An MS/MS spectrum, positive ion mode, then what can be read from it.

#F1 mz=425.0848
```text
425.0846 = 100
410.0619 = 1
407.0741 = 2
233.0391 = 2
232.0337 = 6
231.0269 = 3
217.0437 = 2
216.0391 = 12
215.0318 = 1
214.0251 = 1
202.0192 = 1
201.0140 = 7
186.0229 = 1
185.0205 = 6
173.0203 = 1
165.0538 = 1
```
Ion C20H18NaO9+, likely [M+Na]+ of C20H18O9; structure open. Confidence 0.97. Retention time: 3.4 min.

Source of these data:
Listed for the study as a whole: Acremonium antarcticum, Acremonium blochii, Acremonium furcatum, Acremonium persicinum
Mass spectrometer: impact HD
Preparation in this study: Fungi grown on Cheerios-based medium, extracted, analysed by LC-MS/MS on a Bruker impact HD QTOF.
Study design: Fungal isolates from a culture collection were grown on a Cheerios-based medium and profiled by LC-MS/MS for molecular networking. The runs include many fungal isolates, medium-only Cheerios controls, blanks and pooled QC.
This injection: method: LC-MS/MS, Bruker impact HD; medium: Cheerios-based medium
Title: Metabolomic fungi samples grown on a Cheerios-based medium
Tags: Metabolomic, fungi, Microbes, Cheerios
MassIVE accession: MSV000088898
